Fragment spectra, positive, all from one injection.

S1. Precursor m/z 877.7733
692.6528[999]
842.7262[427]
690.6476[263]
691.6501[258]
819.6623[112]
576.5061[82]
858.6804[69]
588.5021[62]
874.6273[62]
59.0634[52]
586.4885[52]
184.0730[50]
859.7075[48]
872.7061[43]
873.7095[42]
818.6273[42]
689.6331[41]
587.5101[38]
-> Unassigned. Retention 9.1 min.

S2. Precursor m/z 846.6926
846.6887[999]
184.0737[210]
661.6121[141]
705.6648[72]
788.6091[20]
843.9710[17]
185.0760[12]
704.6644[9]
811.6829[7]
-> Fragments are those of a phosphatidylcholine. Mass fits PC 40:0, C48H96NO8P, as [M+H]+. Retention 9.2 min.
Assigned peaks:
184.0737 C5H15NO4P+
661.6121 C43H81O4+
704.6644 C42H91NO4P+
846.6887 precursor

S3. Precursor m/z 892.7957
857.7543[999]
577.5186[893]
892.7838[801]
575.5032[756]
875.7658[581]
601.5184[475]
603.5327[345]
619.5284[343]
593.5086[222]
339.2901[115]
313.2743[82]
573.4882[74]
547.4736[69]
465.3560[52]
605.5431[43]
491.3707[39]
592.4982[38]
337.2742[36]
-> C55H106NO7+; most likely C55H102O7 as [M+NH4]+. No structure assigned. Class: Glycerolipids. Confidence 0.98. Retention 9.4 min.
Assigned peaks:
313.2743 C19H37O3+
339.2901 C21H39O3+
465.3560 C28H49O5+
547.4736 C35H63O4+
575.5032 C37H67O4+
577.5186 C37H69O4+
603.5327 C39H71O4+
619.5284 C39H71O5+
857.7543 C55H101O6+
875.7658 C55H103O7+

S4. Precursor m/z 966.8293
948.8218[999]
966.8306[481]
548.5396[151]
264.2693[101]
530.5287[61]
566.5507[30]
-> C58H112NO9+; most likely C58H111NO9 as [M+H]+. No structure assigned. Confidence 0.97. Retention 9.4 min.
Ranked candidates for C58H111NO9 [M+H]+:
CCCCCCCCCCCCCC=CC(O)C(COC1OC(CO)C(O)C(O)C1OC(=O)CCCCCCCCCCCCCCC)NC(=O)CCCCCCCCCCCCCCCCC (in silico), p=17%
CCCCCCCCCCCCCC=CC(O)C(COC1OC(COC(=O)CCCCCCCCCCCCCCC)C(O)C(O)C1O)NC(=O)CCCCCCCCCCCCCCCCC (in silico), p=3%
not listed, p=80%
Assigned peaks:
264.2693 C18H34N+
548.5396 C36H70NO2+
948.8218 C58H110NO8+
966.8306 precursor

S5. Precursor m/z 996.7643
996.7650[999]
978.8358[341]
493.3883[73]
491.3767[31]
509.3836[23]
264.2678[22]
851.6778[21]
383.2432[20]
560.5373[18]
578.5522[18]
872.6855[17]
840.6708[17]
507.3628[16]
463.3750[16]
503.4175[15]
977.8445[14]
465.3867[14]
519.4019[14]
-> Unassigned. Retention 9.4 min.

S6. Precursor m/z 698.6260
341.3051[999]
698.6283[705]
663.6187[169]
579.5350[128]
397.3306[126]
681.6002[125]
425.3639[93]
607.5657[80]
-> Ion formula C42H84NO6+; adduct and structure open. Class: Glycerolipids. Confidence 0.95. Retention 9.4 min.
Assigned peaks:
341.3051 C21H41O3+
397.3306 C24H45O4+
425.3639 C26H49O4+
579.5350 C37H71O4+
607.5657 C39H75O4+
681.6002 C42H81O6+
698.6283 precursor

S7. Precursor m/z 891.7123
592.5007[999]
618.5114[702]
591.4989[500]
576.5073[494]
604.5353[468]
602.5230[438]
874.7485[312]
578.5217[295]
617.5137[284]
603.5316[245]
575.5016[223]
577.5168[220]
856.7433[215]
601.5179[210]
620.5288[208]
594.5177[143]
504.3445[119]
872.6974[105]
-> Unassigned. Retention 9.5 min.

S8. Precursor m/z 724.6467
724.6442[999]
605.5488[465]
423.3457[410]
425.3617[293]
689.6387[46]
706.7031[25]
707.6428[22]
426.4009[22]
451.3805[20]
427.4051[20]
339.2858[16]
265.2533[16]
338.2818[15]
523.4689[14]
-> C44H86NO6+; most likely C44H82O6 as [M+NH4]+. No structure assigned. Confidence 0.96. Retention 9.5 min.
Assigned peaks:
423.3457 C26H47O4+
425.3617 C26H49O4+
451.3805 C28H51O4+
605.5488 C39H73O4+
724.6442 precursor

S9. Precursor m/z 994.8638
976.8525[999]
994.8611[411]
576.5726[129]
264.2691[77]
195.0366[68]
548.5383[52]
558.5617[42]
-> C60H116NO9+; most likely C60H115NO9 as [M+H]+. No structure assigned. Confidence 0.91. Retention 9.7 min.
Ranked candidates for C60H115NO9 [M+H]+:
CCCCCCCCCCCCCC=CC(O)C(COC1OC(CO)C(O)C(O)C1OC(=O)CCCCCCCCCCCCCCC)NC(=O)CCCCCCCCCCCCCCCCCCC (in silico), p=17%
CCCCCCCCCCCCCC=CC(O)C(COC1OC(COC(=O)CCCCCCCCCCCCCCC)C(O)C(O)C1O)NC(=O)CCCCCCCCCCCCCCCCCCC (in silico), p=4%
not listed, p=79%
Assigned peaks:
264.2691 C18H34N+
548.5383 C36H70NO2+
558.5617 C38H72NO+
576.5726 C38H74NO2+
976.8525 C60H114NO8+
994.8611 precursor

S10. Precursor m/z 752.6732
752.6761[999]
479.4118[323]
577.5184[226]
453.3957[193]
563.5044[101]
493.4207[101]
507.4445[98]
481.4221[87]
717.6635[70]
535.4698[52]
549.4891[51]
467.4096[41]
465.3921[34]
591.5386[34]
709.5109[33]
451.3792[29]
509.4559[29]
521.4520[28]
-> Ion formula C46H90NO6+; adduct and structure open. Class: Glycerolipids. Confidence 1.00. Retention 9.7 min.
Assigned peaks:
451.3792 C28H51O4+
453.3957 C28H53O4+
465.3921 C29H53O4+
467.4096 C29H55O4+
479.4118 C30H55O4+
481.4221 C30H57O4+
507.4445 C32H59O4+
509.4559 C32H61O4+
535.4698 C34H63O4+
549.4891 C35H65O4+
563.5044 C36H67O4+
577.5184 C37H69O4+
591.5386 C38H71O4+
717.6635 C46H87NO4+•
752.6761 precursor

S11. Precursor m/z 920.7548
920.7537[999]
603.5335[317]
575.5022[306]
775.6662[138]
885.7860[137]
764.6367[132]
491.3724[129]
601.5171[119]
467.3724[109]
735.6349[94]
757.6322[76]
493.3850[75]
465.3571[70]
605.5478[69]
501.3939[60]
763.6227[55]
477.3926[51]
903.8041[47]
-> Not annotated. Retention 9.7 min.

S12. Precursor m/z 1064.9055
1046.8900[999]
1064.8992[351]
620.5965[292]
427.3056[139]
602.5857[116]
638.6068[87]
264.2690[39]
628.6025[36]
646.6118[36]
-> C64H122NO10+; most likely C64H121NO10 as [M+H]+. No structure assigned. Class: Sphingolipids. Confidence 0.98. Retention 9.8 min.
Ranked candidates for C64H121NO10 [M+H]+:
CCCCCCC=CCCCCCCCCCC(=O)OC1C(OCC(NC(=O)C(O)CCCCCCCCCCCCCCCCCCCC)C(O)C=CCCCCCCCCCCCCC)OC(CO)C(O)C1O, p=29%
not listed, p=71%
Assigned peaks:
427.3056 C24H43O6+
602.5857 C40H76NO2+
620.5965 C40H78NO3+
638.6068 C40H80NO4+
1046.8900 C64H120NO9+
1064.8992 precursor

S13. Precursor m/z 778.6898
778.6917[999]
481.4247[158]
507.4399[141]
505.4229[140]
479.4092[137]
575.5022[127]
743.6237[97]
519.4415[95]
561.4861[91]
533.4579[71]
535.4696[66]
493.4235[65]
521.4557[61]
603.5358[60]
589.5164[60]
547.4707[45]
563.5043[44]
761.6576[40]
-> Ion formula C48H92NO6+; adduct and structure open. Confidence 1.00. Retention 9.8 min.
Assigned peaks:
479.4092 C30H55O4+
481.4247 C30H57O4+
493.4235 C31H57O4+
505.4229 C32H57O4+
507.4399 C32H59O4+
519.4415 C33H59O4+
521.4557 C33H61O4+
533.4579 C34H61O4+
535.4696 C34H63O4+
547.4707 C35H63O4+
561.4861 C36H65O4+
563.5043 C36H67O4+
575.5022 C37H67O4+
589.5164 C38H69O4+
603.5358 C39H71O4+
778.6917 precursor

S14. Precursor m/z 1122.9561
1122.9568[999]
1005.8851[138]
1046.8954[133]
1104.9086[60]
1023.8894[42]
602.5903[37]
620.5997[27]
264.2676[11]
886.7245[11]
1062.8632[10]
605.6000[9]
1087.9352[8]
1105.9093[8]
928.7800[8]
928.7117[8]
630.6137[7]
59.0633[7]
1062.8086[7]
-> Ion formula C66H128N3O10+; adduct and structure open. This ion alone may not settle the call. Confidence 0.95. Retention 9.8 min.
Assigned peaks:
264.2676 C18H34N+
620.5997 C40H78NO3+
630.6137 C37H80N3O4+
928.7800 C54H106NO10+
1005.8851 C61H117N2O8+
1023.8894 C61H119N2O9+
1046.8954 C64H120NO9+
1122.9568 precursor

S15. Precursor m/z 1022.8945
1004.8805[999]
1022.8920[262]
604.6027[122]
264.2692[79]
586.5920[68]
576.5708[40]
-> C62H120NO9+; most likely C62H119NO9 as [M+H]+. No structure assigned. Class: Sphingolipids. Confidence 0.96. Retention 9.9 min.
Ranked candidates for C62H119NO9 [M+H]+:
CCCCCCCCCCCCCC=CC(O)C(COC1OC(CO)C(O)C(O)C1OC(=O)CCCCCCCCCCCCCCC)NC(=O)CCCCCCCCCCCCCCCCCCCCC (in silico), p=20%
CCCCCCCCCCCCCC=CC(O)C(COC1OC(COC(=O)CCCCCCCCCCCCCCC)C(O)C(O)C1O)NC(=O)CCCCCCCCCCCCCCCCCCCCC (in silico), p=4%
not listed, p=76%
Assigned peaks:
264.2692 C18H34N+
576.5708 C38H74NO2+
586.5920 C40H76NO+
604.6027 C40H78NO2+
1004.8805 C62H118NO8+
1022.8920 precursor

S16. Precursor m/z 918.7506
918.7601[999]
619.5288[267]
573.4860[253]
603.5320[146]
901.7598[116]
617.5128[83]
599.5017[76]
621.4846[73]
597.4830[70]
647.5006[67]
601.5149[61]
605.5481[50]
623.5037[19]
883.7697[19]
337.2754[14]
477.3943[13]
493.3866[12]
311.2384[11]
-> Level 3: TG 56:9 | C59H96O6 | [M+NH4]+. Retention 9.9 min.
Assigned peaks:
311.2384 C22H31O+
337.2754 C21H37O3+
477.3943 C30H53O4+
573.4860 C37H65O4+
599.5017 C39H67O4+
603.5320 C39H71O4+
605.5481 C39H73O4+
617.5128 C39H69O5+
619.5288 C39H71O5+
621.4846 C41H65O4+
623.5037 C41H67O4+
647.5006 C43H67O4+
918.7601 precursor

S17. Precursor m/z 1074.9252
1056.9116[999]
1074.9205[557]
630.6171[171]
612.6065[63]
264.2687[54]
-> C66H124NO9+; most likely C66H123NO9 as [M+H]+. No structure assigned. Class: Sphingolipids. Confidence 0.96. Retention 10.0 min.
Ranked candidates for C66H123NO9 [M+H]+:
CCCCCCC=CCCCCCCCCCC(=O)OC1C(OCC(NC(=O)CCCCCCCCCCCCCC=CCCCCCCCC)C(O)C=CCCCCCCCCCCCCC)OC(CO)C(O)C1O (in silico), p=17%
not listed, p=83%
Assigned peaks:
264.2687 C18H34N+
612.6065 C42H78NO+
630.6171 C42H80NO2+
1056.9116 C66H122NO8+
1074.9205 precursor

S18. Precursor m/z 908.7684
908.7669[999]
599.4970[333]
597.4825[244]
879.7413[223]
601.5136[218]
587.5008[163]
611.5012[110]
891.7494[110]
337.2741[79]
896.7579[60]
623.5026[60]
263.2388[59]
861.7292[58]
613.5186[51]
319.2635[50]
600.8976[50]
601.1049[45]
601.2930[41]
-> Lipid: TG 55:7 (C58H98O6, [M+NH4]+). Retention 10.1 min.
Assigned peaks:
263.2388 C18H31O+
319.2635 C21H35O2+
337.2741 C21H37O3+
587.5008 C38H67O4+
611.5012 C40H67O4+
613.5186 C40H69O4+
623.5026 C41H67O4+
861.7292 C57H97O5+
879.7413 C57H99O6+
891.7494 C58H99O6+
908.7669 precursor

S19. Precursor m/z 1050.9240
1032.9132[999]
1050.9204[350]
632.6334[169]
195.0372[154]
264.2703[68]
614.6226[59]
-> C64H124NO9+; most likely C64H123NO9 as [M+H]+. No structure assigned. Confidence 0.94. Retention 10.2 min.
Ranked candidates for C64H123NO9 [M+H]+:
CCCCCCCCCCCCCC=CC(O)C(COC1OC(CO)C(O)C(O)C1OC(=O)CCCCCCCCCCCCCCC)NC(=O)CCCCCCCCCCCCCCCCCCCCCCC (in silico), p=17%
CCCCCCCCCCCCCC=CC(O)C(COC1OC(COC(=O)CCCCCCCCCCCCCCC)C(O)C(O)C1O)NC(=O)CCCCCCCCCCCCCCCCCCCCCCC (in silico), p=7%
not listed, p=76%
Assigned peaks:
264.2703 C18H34N+
614.6226 C42H80NO+
632.6334 C42H82NO2+
1032.9132 C64H122NO8+
1050.9204 precursor

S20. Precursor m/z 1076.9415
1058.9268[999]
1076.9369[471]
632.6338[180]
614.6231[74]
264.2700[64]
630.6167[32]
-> [M+H]+ of HexCer 60:3;O3, C66H125NO9. Confidence 0.94. Retention 10.2 min.
Assigned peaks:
264.2700 C18H34N+
614.6231 C42H80NO+
632.6338 C42H82NO2+
1058.9268 C66H124NO8+
1076.9369 precursor

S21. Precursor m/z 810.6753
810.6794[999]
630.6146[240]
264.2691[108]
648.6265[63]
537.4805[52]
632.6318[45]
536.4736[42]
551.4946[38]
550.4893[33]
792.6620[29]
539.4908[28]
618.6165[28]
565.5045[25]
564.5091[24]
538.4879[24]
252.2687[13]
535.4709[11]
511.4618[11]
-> C48H92NO8+; most likely C48H91NO8 as [M+H]+. No structure assigned. Confidence 0.93. Retention 10.2 min.
Assigned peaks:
252.2687 C17H34N+
264.2691 C18H34N+
535.4709 C34H63O4+
618.6165 C41H80NO2+
630.6146 C42H80NO2+
632.6318 C42H82NO2+
648.6265 C42H82NO3+
810.6794 precursor

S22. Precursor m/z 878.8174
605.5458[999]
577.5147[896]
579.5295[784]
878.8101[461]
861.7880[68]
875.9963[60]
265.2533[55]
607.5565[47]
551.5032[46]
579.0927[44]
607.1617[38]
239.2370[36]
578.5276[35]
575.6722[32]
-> Lipid: TG 52:1 (C55H104O6, [M+NH4]+). Retention 10.8 min.
Assigned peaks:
265.2533 C18H33O+
551.5032 C35H67O4+
861.7880 C55H105O6+
878.8101 precursor

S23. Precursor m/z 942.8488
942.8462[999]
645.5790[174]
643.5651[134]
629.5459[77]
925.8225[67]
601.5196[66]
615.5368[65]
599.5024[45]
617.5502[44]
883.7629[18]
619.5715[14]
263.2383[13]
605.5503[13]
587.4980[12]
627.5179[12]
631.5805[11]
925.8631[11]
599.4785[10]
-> triacylglycerol; TG 57:4; C60H108O6; [M+NH4]+. Retention 10.9 min.
Assigned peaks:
263.2383 C18H31O+
599.5024 C39H67O4+
601.5196 C39H69O4+
605.5503 C39H73O4+
615.5368 C40H71O4+
617.5502 C40H73O4+
643.5651 C42H75O4+
645.5790 C42H77O4+
925.8225 C60H109O6+
942.8462 precursor

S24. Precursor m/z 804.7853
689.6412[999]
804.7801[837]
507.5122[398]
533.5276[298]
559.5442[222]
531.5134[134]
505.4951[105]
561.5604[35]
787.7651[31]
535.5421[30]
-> No confident match or formula. Retention 11.0 min.

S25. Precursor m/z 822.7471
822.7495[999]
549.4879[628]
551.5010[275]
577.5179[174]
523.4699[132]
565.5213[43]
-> C51H100NO6+; most likely C51H96O6 as [M+NH4]+. No structure assigned. Class: Glycerolipids. Confidence 0.98. Retention 11.0 min.
Assigned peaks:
523.4699 C33H63O4+
549.4879 C35H65O4+
551.5010 C35H67O4+
565.5213 C36H69O4+
577.5179 C37H69O4+
822.7495 precursor

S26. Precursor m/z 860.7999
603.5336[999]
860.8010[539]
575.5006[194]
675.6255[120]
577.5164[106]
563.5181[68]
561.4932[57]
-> C55H106NO5+; most likely C55H102O5 as [M+NH4]+. No structure assigned. Class: Glycerolipids. Confidence 0.95. Retention 11.0 min.
Assigned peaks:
575.5006 C37H67O4+
577.5164 C37H69O4+
603.5336 C39H71O4+
675.6255 C44H83O4+
860.8010 precursor

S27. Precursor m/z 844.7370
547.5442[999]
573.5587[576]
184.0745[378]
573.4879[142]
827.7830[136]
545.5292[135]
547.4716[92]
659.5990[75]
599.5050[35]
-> Unknown. Retention 11.1 min.

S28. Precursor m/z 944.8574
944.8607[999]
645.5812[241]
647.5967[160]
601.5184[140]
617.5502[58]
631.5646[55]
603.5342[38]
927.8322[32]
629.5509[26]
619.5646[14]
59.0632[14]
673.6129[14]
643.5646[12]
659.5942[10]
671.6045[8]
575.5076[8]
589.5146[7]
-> C60H114NO6+; most likely C60H110O6 as [M+NH4]+. No structure assigned. Class: Glycerolipids. Confidence 0.99. Retention 11.1 min.
Assigned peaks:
601.5184 C39H69O4+
603.5342 C39H71O4+
617.5502 C40H73O4+
619.5646 C40H75O4+
629.5509 C41H73O4+
631.5646 C41H75O4+
643.5646 C42H75O4+
645.5812 C42H77O4+
647.5967 C42H79O4+
659.5942 C43H79O4+
673.6129 C44H81O4+
927.8322 C60H111O6+
944.8607 precursor

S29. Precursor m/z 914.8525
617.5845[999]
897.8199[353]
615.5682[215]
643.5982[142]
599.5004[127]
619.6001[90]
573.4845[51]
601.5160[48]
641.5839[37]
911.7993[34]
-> Ion formula C59H112NO5+; adduct and structure open. Class: Glycerolipids. Confidence 0.93. Retention 11.1 min.
Assigned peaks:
573.4845 C37H65O4+
601.5160 C39H69O4+
615.5682 C41H75O3+
617.5845 C41H77O3+
619.6001 C41H79O3+

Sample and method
Species: Mus musculus
Study design: Male mice of three strains (BKS, BL6, BTBR) with wild-type or db/+ or ob/+ genotypes were fed a control diet or a 54% lard high-fat diet for about 32 weeks. Lipidomics of sciatic nerve was used to find lipid changes linked to diet-induced peripheral neuropathy.
This injection: genotype: wild type; strain: BTBR; material: sciatic nerve; time: 36 weeks of age; treatment: high-fat diet (54% kcal lard); method: QTOF positive mode
Project: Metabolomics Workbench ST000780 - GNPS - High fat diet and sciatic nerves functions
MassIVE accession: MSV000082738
